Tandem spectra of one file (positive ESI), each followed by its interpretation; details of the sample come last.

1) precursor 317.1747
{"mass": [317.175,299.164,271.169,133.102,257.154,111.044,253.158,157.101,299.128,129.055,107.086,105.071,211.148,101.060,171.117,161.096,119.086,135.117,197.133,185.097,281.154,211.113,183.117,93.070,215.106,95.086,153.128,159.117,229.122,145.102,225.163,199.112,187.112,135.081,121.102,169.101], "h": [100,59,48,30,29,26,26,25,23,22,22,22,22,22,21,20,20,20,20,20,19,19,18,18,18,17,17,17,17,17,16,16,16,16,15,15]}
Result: Ion formula C19H25O4+; adduct and structure open. (p = 1.00). Observed at 8.5 min.
Fragment ions: m/z 317.175 C19H25O4+ (precursor); m/z 299.164 C19H23O3+; m/z 271.169 C18H23O2+; m/z 257.154 C17H21O2+; m/z 229.122 C15H17O2+; m/z 215.106 C14H15O2+; m/z 211.113 C15H15O+; m/z 199.112 C14H15O+; m/z 197.133 C15H17+; m/z 187.112 C13H15O+; m/z 185.097 C13H13O+; m/z 183.117 C14H15+; m/z 171.117 C13H15+; m/z 169.101 C13H13+; m/z 161.096 C11H13O+; m/z 159.117 C12H15+; m/z 153.128 C10H17O+; m/z 135.117 C10H15+; m/z 135.081 C9H11O+; m/z 129.055 C6H9O3+; m/z 121.102 C9H13+; m/z 119.086 C9H11+; m/z 111.044 C6H7O2+; m/z 107.086 C8H11+; m/z 105.071 C8H9+; m/z 101.060 C5H9O2+; m/z 95.086 C7H11+; m/z 93.070 C7H9+

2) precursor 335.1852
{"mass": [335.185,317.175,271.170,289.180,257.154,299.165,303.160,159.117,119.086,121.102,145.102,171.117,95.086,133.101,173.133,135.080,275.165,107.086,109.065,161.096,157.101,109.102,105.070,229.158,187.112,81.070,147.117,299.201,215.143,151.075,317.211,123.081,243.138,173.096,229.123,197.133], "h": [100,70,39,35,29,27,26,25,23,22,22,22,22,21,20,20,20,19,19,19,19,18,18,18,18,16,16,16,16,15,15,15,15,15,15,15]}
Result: Ion formula C19H27O5+; adduct and structure open. (p = 1.00). Observed at 8.4 min.
Fragment ions: m/z 335.185 C19H27O5+ (precursor); m/z 317.175 C19H25O4+; m/z 303.160 C18H23O4+; m/z 299.165 C19H23O3+; m/z 289.180 C18H25O3+; m/z 275.165 C17H23O3+; m/z 271.170 C18H23O2+; m/z 257.154 C17H21O2+; m/z 243.138 C16H19O2+; m/z 229.123 C15H17O2+; m/z 197.133 C15H17+; m/z 187.112 C13H15O+; m/z 173.133 C13H17+; m/z 173.096 C12H13O+; m/z 171.117 C13H15+; m/z 161.096 C11H13O+; m/z 159.117 C12H15+; m/z 151.075 C9H11O2+; m/z 147.117 C11H15+; m/z 135.080 C9H11O+; m/z 123.081 C8H11O+; m/z 121.102 C9H13+; m/z 119.086 C9H11+; m/z 109.102 C8H13+; m/z 109.065 C7H9O+; m/z 107.086 C8H11+; m/z 105.070 C8H9+; m/z 95.086 C7H11+; m/z 81.070 C6H9+

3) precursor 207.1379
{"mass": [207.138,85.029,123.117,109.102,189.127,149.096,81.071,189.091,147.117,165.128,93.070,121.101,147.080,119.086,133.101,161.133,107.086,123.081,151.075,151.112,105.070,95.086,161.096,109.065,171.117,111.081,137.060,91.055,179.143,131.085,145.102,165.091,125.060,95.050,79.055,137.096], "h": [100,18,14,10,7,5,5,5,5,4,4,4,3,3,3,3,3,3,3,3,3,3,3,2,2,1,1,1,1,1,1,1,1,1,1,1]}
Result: Ion formula C13H19O2+; adduct and structure open. (p = 0.99). Observed at 8.4 min.
Fragment ions: m/z 207.138 C13H19O2+ (precursor); m/z 189.127 C13H17O+; m/z 179.143 C12H19O+; m/z 171.117 C13H15+; m/z 165.128 C11H17O+; m/z 165.091 C10H13O2+; m/z 161.133 C12H17+; m/z 161.096 C11H13O+; m/z 151.112 C10H15O+; m/z 151.075 C9H11O2+; m/z 149.096 C10H13O+; m/z 147.117 C11H15+; m/z 147.080 C10H11O+; m/z 137.096 C9H13O+; m/z 137.060 C8H9O2+; m/z 131.085 C10H11+; m/z 125.060 C7H9O2+; m/z 123.117 C9H15+; m/z 123.081 C8H11O+; m/z 121.101 C9H13+; m/z 119.086 C9H11+; m/z 111.081 C7H11O+; m/z 109.102 C8H13+; m/z 109.065 C7H9O+; m/z 107.086 C8H11+; m/z 105.070 C8H9+; m/z 95.086 C7H11+; m/z 95.050 C6H7O+; m/z 93.070 C7H9+; m/z 91.055 C7H7+; m/z 85.029 C4H5O2+; m/z 81.071 C6H9+; m/z 79.055 C6H7+

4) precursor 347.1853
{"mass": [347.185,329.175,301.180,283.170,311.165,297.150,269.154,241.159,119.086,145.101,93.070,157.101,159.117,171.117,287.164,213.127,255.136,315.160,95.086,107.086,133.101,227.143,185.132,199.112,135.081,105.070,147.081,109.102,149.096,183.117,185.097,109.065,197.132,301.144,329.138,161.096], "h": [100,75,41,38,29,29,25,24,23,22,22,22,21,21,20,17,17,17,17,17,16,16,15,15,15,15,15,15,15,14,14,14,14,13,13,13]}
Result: Ion formula C20H27O5+; adduct and structure open. (p = 1.00). Observed at 8.5 min.
Fragment ions: m/z 347.185 C20H27O5+ (precursor); m/z 329.175 C20H25O4+; m/z 315.160 C19H23O4+; m/z 311.165 C20H23O3+; m/z 301.180 C19H25O3+; m/z 301.144 C18H21O4+; m/z 297.150 C19H21O3+; m/z 283.170 C19H23O2+; m/z 269.154 C18H21O2+; m/z 241.159 C17H21O+; m/z 227.143 C16H19O+; m/z 213.127 C15H17O+; m/z 199.112 C14H15O+; m/z 197.132 C15H17+; m/z 185.097 C13H13O+; m/z 183.117 C14H15+; m/z 171.117 C13H15+; m/z 161.096 C11H13O+; m/z 159.117 C12H15+; m/z 149.096 C10H13O+; m/z 147.081 C10H11O+; m/z 135.081 C9H11O+; m/z 119.086 C9H11+; m/z 109.102 C8H13+; m/z 109.065 C7H9O+; m/z 107.086 C8H11+; m/z 105.070 C8H9+; m/z 95.086 C7H11+; m/z 93.070 C7H9+

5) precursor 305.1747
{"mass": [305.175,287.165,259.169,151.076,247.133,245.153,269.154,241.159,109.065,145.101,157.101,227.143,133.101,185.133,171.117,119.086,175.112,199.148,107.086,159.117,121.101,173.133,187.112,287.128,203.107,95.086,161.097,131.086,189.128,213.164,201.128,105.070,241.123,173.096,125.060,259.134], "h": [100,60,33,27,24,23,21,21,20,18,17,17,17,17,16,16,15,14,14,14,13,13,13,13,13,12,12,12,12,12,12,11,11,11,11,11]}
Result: Ion formula C18H25O4+; adduct and structure open. (p = 1.00). Observed at 8.4 min.
Fragment ions: m/z 305.175 C18H25O4+ (precursor); m/z 287.165 C18H23O3+; m/z 269.154 C18H21O2+; m/z 259.169 C17H23O2+; m/z 259.134 C16H19O3+; m/z 247.133 C15H19O3+; m/z 245.153 C16H21O2+; m/z 241.159 C17H21O+; m/z 241.123 C16H17O2+; m/z 213.164 C16H21+; m/z 203.107 C13H15O2+; m/z 201.128 C14H17O+; m/z 199.148 C15H19+; m/z 189.128 C13H17O+; m/z 187.112 C13H15O+; m/z 185.133 C14H17+; m/z 175.112 C12H15O+; m/z 173.133 C13H17+; m/z 173.096 C12H13O+; m/z 171.117 C13H15+; m/z 161.097 C11H13O+; m/z 159.117 C12H15+; m/z 151.076 C9H11O2+; m/z 131.086 C10H11+; m/z 125.060 C7H9O2+; m/z 121.101 C9H13+; m/z 119.086 C9H11+; m/z 109.065 C7H9O+; m/z 107.086 C8H11+; m/z 105.070 C8H9+; m/z 95.086 C7H11+

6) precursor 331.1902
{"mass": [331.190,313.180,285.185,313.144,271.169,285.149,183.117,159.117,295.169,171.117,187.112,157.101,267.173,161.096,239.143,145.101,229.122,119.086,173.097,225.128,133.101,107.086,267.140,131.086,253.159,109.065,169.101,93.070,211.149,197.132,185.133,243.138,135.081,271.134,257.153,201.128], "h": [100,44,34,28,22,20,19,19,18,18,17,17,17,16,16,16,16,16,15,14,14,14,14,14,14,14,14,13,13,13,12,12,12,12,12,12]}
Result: Ion formula C20H27O4+; adduct and structure open. (p = 1.00). Observed at 8.4 min.
Fragment ions: m/z 331.190 C20H27O4+ (precursor); m/z 313.180 C20H25O3+; m/z 295.169 C20H23O2+; m/z 285.185 C19H25O2+; m/z 285.149 C18H21O3+; m/z 271.169 C18H23O2+; m/z 271.134 C17H19O3+; m/z 267.140 C18H19O2+; m/z 253.159 C18H21O+; m/z 239.143 C17H19O+; m/z 229.122 C15H17O2+; m/z 225.128 C16H17O+; m/z 211.149 C16H19+; m/z 201.128 C14H17O+; m/z 197.132 C15H17+; m/z 187.112 C13H15O+; m/z 185.133 C14H17+; m/z 183.117 C14H15+; m/z 173.097 C12H13O+; m/z 171.117 C13H15+; m/z 169.101 C13H13+; m/z 161.096 C11H13O+; m/z 159.117 C12H15+; m/z 135.081 C9H11O+; m/z 131.086 C10H11+; m/z 119.086 C9H11+; m/z 109.065 C7H9O+; m/z 107.086 C8H11+; m/z 93.070 C7H9+

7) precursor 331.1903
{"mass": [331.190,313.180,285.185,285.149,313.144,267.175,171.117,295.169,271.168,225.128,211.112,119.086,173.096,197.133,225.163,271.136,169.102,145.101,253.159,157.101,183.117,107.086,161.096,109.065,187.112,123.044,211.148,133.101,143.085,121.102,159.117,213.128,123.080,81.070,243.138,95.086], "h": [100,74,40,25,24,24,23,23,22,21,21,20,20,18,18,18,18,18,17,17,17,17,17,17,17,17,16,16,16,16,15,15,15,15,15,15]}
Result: Ion formula C20H27O4+; adduct and structure open. (p = 1.00). Observed at 8.3 min.
Fragment ions: m/z 331.190 C20H27O4+ (precursor); m/z 313.180 C20H25O3+; m/z 295.169 C20H23O2+; m/z 285.185 C19H25O2+; m/z 285.149 C18H21O3+; m/z 267.175 C19H23O+; m/z 253.159 C18H21O+; m/z 225.128 C16H17O+; m/z 213.128 C15H17O+; m/z 211.148 C16H19+; m/z 211.112 C15H15O+; m/z 197.133 C15H17+; m/z 187.112 C13H15O+; m/z 183.117 C14H15+; m/z 173.096 C12H13O+; m/z 171.117 C13H15+; m/z 169.102 C13H13+; m/z 161.096 C11H13O+; m/z 159.117 C12H15+; m/z 143.085 C11H11+; m/z 123.080 C8H11O+; m/z 123.044 C7H7O2+; m/z 121.102 C9H13+; m/z 119.086 C9H11+; m/z 109.065 C7H9O+; m/z 107.086 C8H11+; m/z 95.086 C7H11+; m/z 81.070 C6H9+

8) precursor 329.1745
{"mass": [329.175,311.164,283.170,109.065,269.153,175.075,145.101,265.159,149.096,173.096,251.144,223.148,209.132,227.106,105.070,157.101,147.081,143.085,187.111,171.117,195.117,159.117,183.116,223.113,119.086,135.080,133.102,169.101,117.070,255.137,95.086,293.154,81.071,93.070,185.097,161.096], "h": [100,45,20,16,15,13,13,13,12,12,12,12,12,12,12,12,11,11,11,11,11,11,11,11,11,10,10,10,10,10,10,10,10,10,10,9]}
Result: Ion formula C20H25O4+; adduct and structure open. (p = 1.00). Observed at 8.4 min.
Fragment ions: m/z 329.175 C20H25O4+ (precursor); m/z 311.164 C20H23O3+; m/z 293.154 C20H21O2+; m/z 283.170 C19H23O2+; m/z 265.159 C19H21O+; m/z 251.144 C18H19O+; m/z 223.148 C17H19+; m/z 223.113 C16H15O+; m/z 209.132 C16H17+; m/z 195.117 C15H15+; m/z 185.097 C13H13O+; m/z 175.075 C11H11O2+; m/z 173.096 C12H13O+; m/z 171.117 C13H15+; m/z 161.096 C11H13O+; m/z 159.117 C12H15+; m/z 149.096 C10H13O+; m/z 147.081 C10H11O+; m/z 143.085 C11H11+; m/z 135.080 C9H11O+; m/z 119.086 C9H11+; m/z 117.070 C9H9+; m/z 109.065 C7H9O+; m/z 105.070 C8H9+; m/z 95.086 C7H11+; m/z 93.070 C7H9+; m/z 81.071 C6H9+
Ranked candidates for C20H24O4 [M+H]+: Crocetin, CC(C=CC=C(C)C(=O)O)=CC=CC=C(C)C=CC=C(C)C(=O)O: 0.30; C=C(C)C1CCC2=CC(CC(CO)=Cc3cc(C)c(o3)C1)OC2=O: 0.03; none of these: 0.67

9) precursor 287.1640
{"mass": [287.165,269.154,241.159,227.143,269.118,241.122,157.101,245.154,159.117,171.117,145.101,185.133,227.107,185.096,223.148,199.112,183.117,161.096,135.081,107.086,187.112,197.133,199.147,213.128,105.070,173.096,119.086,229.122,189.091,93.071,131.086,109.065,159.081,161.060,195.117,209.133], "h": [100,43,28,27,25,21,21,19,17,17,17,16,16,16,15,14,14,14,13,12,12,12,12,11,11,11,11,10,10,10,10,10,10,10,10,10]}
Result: Ion formula C18H23O3+; adduct and structure open. (p = 1.00). Observed at 8.4 min.
Fragment ions: m/z 287.165 C18H23O3+ (precursor); m/z 269.154 C18H21O2+; m/z 245.154 C16H21O2+; m/z 241.159 C17H21O+; m/z 227.143 C16H19O+; m/z 227.107 C15H15O2+; m/z 223.148 C17H19+; m/z 213.128 C15H17O+; m/z 209.133 C16H17+; m/z 199.112 C14H15O+; m/z 197.133 C15H17+; m/z 195.117 C15H15+; m/z 189.091 C12H13O2+; m/z 187.112 C13H15O+; m/z 185.133 C14H17+; m/z 185.096 C13H13O+; m/z 183.117 C14H15+; m/z 173.096 C12H13O+; m/z 171.117 C13H15+; m/z 161.096 C11H13O+; m/z 161.060 C10H9O2+; m/z 159.117 C12H15+; m/z 159.081 C11H11O+; m/z 135.081 C9H11O+; m/z 131.086 C10H11+; m/z 119.086 C9H11+; m/z 109.065 C7H9O+; m/z 107.086 C8H11+; m/z 105.070 C8H9+; m/z 93.071 C7H9+

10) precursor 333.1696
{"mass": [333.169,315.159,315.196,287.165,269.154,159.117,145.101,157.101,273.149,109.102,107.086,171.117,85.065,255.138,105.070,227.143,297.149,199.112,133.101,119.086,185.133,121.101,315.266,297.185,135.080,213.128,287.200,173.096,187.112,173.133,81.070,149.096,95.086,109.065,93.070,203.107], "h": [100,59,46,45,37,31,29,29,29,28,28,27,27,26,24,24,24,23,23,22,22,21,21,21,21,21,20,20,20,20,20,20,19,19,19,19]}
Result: Ion formula C19H25O5+; adduct and structure open. (p = 1.00). Observed at 8.3 min.
Fragment ions: m/z 333.169 C19H25O5+ (precursor); m/z 315.159 C19H23O4+; m/z 297.149 C19H21O3+; m/z 287.165 C18H23O3+; m/z 273.149 C17H21O3+; m/z 269.154 C18H21O2+; m/z 255.138 C17H19O2+; m/z 227.143 C16H19O+; m/z 213.128 C15H17O+; m/z 203.107 C13H15O2+; m/z 199.112 C14H15O+; m/z 187.112 C13H15O+; m/z 185.133 C14H17+; m/z 173.133 C13H17+; m/z 173.096 C12H13O+; m/z 171.117 C13H15+; m/z 159.117 C12H15+; m/z 149.096 C10H13O+; m/z 135.080 C9H11O+; m/z 121.101 C9H13+; m/z 119.086 C9H11+; m/z 109.102 C8H13+; m/z 109.065 C7H9O+; m/z 107.086 C8H11+; m/z 105.070 C8H9+; m/z 95.086 C7H11+; m/z 93.070 C7H9+; m/z 85.065 C5H9O+; m/z 81.070 C6H9+

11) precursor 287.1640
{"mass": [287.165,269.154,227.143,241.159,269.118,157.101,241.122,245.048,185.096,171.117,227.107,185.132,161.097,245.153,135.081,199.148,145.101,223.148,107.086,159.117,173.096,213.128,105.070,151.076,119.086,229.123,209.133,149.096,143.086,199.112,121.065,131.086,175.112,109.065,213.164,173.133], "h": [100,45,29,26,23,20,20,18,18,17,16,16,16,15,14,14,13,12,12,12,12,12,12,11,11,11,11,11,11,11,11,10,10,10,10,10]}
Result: Ion formula C18H23O3+; adduct and structure open. (p = 1.00). Observed at 8.5 min.
Fragment ions: m/z 287.165 C18H23O3+ (precursor); m/z 269.154 C18H21O2+; m/z 241.159 C17H21O+; m/z 241.122 C16H17O2+; m/z 229.123 C15H17O2+; m/z 227.143 C16H19O+; m/z 227.107 C15H15O2+; m/z 213.164 C16H21+; m/z 213.128 C15H17O+; m/z 209.133 C16H17+; m/z 199.148 C15H19+; m/z 199.112 C14H15O+; m/z 185.132 C14H17+; m/z 185.096 C13H13O+; m/z 175.112 C12H15O+; m/z 173.133 C13H17+; m/z 173.096 C12H13O+; m/z 171.117 C13H15+; m/z 161.097 C11H13O+; m/z 159.117 C12H15+; m/z 151.076 C9H11O2+; m/z 149.096 C10H13O+; m/z 143.086 C11H11+; m/z 135.081 C9H11O+; m/z 131.086 C10H11+; m/z 121.065 C8H9O+; m/z 119.086 C9H11+; m/z 109.065 C7H9O+; m/z 107.086 C8H11+; m/z 105.070 C8H9+

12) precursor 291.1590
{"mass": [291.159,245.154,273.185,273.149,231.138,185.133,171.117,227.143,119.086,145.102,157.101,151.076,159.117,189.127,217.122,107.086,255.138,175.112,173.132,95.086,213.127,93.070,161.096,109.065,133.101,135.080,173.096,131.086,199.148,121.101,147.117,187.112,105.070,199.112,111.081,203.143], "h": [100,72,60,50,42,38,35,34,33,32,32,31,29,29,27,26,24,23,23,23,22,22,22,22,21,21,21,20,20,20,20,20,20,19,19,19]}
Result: Ion formula C17H23O4+; adduct and structure open. (p = 1.00). Observed at 8.5 min.
Fragment ions: m/z 291.159 C17H23O4+ (precursor); m/z 273.149 C17H21O3+; m/z 255.138 C17H19O2+; m/z 245.154 C16H21O2+; m/z 231.138 C15H19O2+; m/z 227.143 C16H19O+; m/z 217.122 C14H17O2+; m/z 213.127 C15H17O+; m/z 203.143 C14H19O+; m/z 199.148 C15H19+; m/z 199.112 C14H15O+; m/z 189.127 C13H17O+; m/z 187.112 C13H15O+; m/z 185.133 C14H17+; m/z 175.112 C12H15O+; m/z 173.132 C13H17+; m/z 173.096 C12H13O+; m/z 171.117 C13H15+; m/z 161.096 C11H13O+; m/z 159.117 C12H15+; m/z 151.076 C9H11O2+; m/z 147.117 C11H15+; m/z 135.080 C9H11O+; m/z 131.086 C10H11+; m/z 121.101 C9H13+; m/z 119.086 C9H11+; m/z 111.081 C7H11O+; m/z 109.065 C7H9O+; m/z 107.086 C8H11+; m/z 105.070 C8H9+; m/z 95.086 C7H11+; m/z 93.070 C7H9+

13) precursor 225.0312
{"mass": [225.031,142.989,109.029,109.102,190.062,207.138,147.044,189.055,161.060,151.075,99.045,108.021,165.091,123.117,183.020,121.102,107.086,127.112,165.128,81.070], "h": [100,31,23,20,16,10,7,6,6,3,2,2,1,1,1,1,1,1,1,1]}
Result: C11H10ClO3+; most likely C11H9ClO3 as [M+H]+. No structure assigned. (p = 0.95). Observed at 8.4 min.
Fragment ions: m/z 225.031 C11H10ClO3+ (precursor); m/z 190.062 C11H10O3+•; m/z 189.055 C11H9O3+; m/z 161.060 C10H9O2+; m/z 147.044 C9H7O2+; m/z 142.989 C6H4ClO2+; m/z 109.029 C6H5O2+; m/z 99.045 C5H7O2+

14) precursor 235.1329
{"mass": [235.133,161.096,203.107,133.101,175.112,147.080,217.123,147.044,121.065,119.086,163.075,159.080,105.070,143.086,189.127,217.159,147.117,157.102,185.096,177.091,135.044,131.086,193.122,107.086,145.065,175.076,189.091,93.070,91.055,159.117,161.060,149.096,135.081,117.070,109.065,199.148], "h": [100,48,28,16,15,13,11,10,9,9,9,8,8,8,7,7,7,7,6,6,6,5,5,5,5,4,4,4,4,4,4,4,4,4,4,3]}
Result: Ion formula C14H19O3+; adduct and structure open. (p = 1.00). Observed at 8.4 min.
Fragment ions: m/z 235.133 C14H19O3+ (precursor); m/z 217.123 C14H17O2+; m/z 203.107 C13H15O2+; m/z 193.122 C12H17O2+; m/z 189.127 C13H17O+; m/z 189.091 C12H13O2+; m/z 185.096 C13H13O+; m/z 177.091 C11H13O2+; m/z 175.112 C12H15O+; m/z 175.076 C11H11O2+; m/z 163.075 C10H11O2+; m/z 161.096 C11H13O+; m/z 161.060 C10H9O2+; m/z 159.117 C12H15+; m/z 159.080 C11H11O+; m/z 149.096 C10H13O+; m/z 147.117 C11H15+; m/z 147.080 C10H11O+; m/z 147.044 C9H7O2+; m/z 145.065 C10H9O+; m/z 143.086 C11H11+; m/z 135.081 C9H11O+; m/z 135.044 C8H7O2+; m/z 131.086 C10H11+; m/z 121.065 C8H9O+; m/z 119.086 C9H11+; m/z 117.070 C9H9+; m/z 109.065 C7H9O+; m/z 107.086 C8H11+; m/z 105.070 C8H9+; m/z 93.070 C7H9+; m/z 91.055 C7H7+

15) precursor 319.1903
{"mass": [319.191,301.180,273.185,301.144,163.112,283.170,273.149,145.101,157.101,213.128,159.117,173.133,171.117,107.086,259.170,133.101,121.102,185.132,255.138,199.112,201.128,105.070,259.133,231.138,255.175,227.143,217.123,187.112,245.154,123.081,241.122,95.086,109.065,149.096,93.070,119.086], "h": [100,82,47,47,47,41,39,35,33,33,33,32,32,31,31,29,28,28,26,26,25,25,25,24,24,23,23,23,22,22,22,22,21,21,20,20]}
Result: Ion formula C19H27O4+; adduct and structure open. (p = 1.00). Observed at 8.5 min.
Fragment ions: m/z 319.191 C19H27O4+ (precursor); m/z 301.180 C19H25O3+; m/z 283.170 C19H23O2+; m/z 273.185 C18H25O2+; m/z 273.149 C17H21O3+; m/z 259.170 C17H23O2+; m/z 255.175 C18H23O+; m/z 255.138 C17H19O2+; m/z 245.154 C16H21O2+; m/z 241.122 C16H17O2+; m/z 231.138 C15H19O2+; m/z 227.143 C16H19O+; m/z 217.123 C14H17O2+; m/z 213.128 C15H17O+; m/z 201.128 C14H17O+; m/z 199.112 C14H15O+; m/z 187.112 C13H15O+; m/z 185.132 C14H17+; m/z 173.133 C13H17+; m/z 171.117 C13H15+; m/z 163.112 C11H15O+; m/z 159.117 C12H15+; m/z 149.096 C10H13O+; m/z 123.081 C8H11O+; m/z 121.102 C9H13+; m/z 119.086 C9H11+; m/z 109.065 C7H9O+; m/z 107.086 C8H11+; m/z 105.070 C8H9+; m/z 95.086 C7H11+; m/z 93.070 C7H9+

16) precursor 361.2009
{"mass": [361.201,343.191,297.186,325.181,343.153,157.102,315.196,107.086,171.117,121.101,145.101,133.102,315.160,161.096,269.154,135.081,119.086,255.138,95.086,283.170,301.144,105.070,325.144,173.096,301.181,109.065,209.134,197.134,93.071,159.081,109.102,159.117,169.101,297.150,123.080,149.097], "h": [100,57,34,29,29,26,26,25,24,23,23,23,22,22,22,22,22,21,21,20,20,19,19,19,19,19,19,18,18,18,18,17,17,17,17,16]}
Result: Ion formula C21H29O5+; adduct and structure open. (p = 1.00). Observed at 8.5 min.
Fragment ions: m/z 361.201 C21H29O5+ (precursor); m/z 343.191 C21H27O4+; m/z 325.181 C21H25O3+; m/z 315.196 C20H27O3+; m/z 315.160 C19H23O4+; m/z 301.181 C19H25O3+; m/z 301.144 C18H21O4+; m/z 297.186 C20H25O2+; m/z 297.150 C19H21O3+; m/z 283.170 C19H23O2+; m/z 269.154 C18H21O2+; m/z 209.134 C16H17+; m/z 197.134 C15H17+; m/z 173.096 C12H13O+; m/z 171.117 C13H15+; m/z 169.101 C13H13+; m/z 161.096 C11H13O+; m/z 159.117 C12H15+; m/z 159.081 C11H11O+; m/z 149.097 C10H13O+; m/z 135.081 C9H11O+; m/z 123.080 C8H11O+; m/z 121.101 C9H13+; m/z 119.086 C9H11+; m/z 109.102 C8H13+; m/z 109.065 C7H9O+; m/z 107.086 C8H11+; m/z 105.070 C8H9+; m/z 95.086 C7H11+; m/z 93.071 C7H9+

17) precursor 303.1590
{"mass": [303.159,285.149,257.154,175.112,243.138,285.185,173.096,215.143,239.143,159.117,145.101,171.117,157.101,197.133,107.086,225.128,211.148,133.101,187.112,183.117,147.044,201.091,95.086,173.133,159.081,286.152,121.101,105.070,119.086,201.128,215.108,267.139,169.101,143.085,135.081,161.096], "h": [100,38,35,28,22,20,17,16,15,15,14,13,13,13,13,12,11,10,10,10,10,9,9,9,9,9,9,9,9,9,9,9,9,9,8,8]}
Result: Ion formula C18H23O4+; adduct and structure open. (p = 1.00). Observed at 8.4 min.
Fragment ions: m/z 303.159 C18H23O4+ (precursor); m/z 285.149 C18H21O3+; m/z 267.139 C18H19O2+; m/z 257.154 C17H21O2+; m/z 239.143 C17H19O+; m/z 225.128 C16H17O+; m/z 215.143 C15H19O+; m/z 215.108 C14H15O2+; m/z 211.148 C16H19+; m/z 201.128 C14H17O+; m/z 197.133 C15H17+; m/z 187.112 C13H15O+; m/z 183.117 C14H15+; m/z 175.112 C12H15O+; m/z 173.133 C13H17+; m/z 173.096 C12H13O+; m/z 171.117 C13H15+; m/z 169.101 C13H13+; m/z 161.096 C11H13O+; m/z 159.117 C12H15+; m/z 159.081 C11H11O+; m/z 147.044 C9H7O2+; m/z 143.085 C11H11+; m/z 135.081 C9H11O+; m/z 121.101 C9H13+; m/z 119.086 C9H11+; m/z 107.086 C8H11+; m/z 105.070 C8H9+; m/z 95.086 C7H11+

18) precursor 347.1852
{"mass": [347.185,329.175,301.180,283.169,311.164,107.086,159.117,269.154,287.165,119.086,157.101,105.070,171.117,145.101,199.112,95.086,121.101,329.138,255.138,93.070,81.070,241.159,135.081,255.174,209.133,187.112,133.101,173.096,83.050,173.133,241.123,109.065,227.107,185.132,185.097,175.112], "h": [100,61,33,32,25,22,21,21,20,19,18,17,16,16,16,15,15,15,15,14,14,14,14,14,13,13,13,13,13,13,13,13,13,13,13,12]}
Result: Ion formula C20H27O5+; adduct and structure open. (p = 1.00). Observed at 8.4 min.
Fragment ions: m/z 347.185 C20H27O5+ (precursor); m/z 329.175 C20H25O4+; m/z 301.180 C19H25O3+; m/z 287.165 C18H23O3+; m/z 269.154 C18H21O2+; m/z 255.174 C18H23O+; m/z 255.138 C17H19O2+; m/z 241.159 C17H21O+; m/z 241.123 C16H17O2+; m/z 227.107 C15H15O2+; m/z 209.133 C16H17+; m/z 199.112 C14H15O+; m/z 187.112 C13H15O+; m/z 185.132 C14H17+; m/z 185.097 C13H13O+; m/z 175.112 C12H15O+; m/z 173.133 C13H17+; m/z 173.096 C12H13O+; m/z 171.117 C13H15+; m/z 159.117 C12H15+; m/z 135.081 C9H11O+; m/z 121.101 C9H13+; m/z 119.086 C9H11+; m/z 109.065 C7H9O+; m/z 107.086 C8H11+; m/z 105.070 C8H9+; m/z 95.086 C7H11+; m/z 93.070 C7H9+; m/z 83.050 C5H7O+; m/z 81.070 C6H9+

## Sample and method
Source given for the study: environmental samples
MS platform: Q Exactive
Preparation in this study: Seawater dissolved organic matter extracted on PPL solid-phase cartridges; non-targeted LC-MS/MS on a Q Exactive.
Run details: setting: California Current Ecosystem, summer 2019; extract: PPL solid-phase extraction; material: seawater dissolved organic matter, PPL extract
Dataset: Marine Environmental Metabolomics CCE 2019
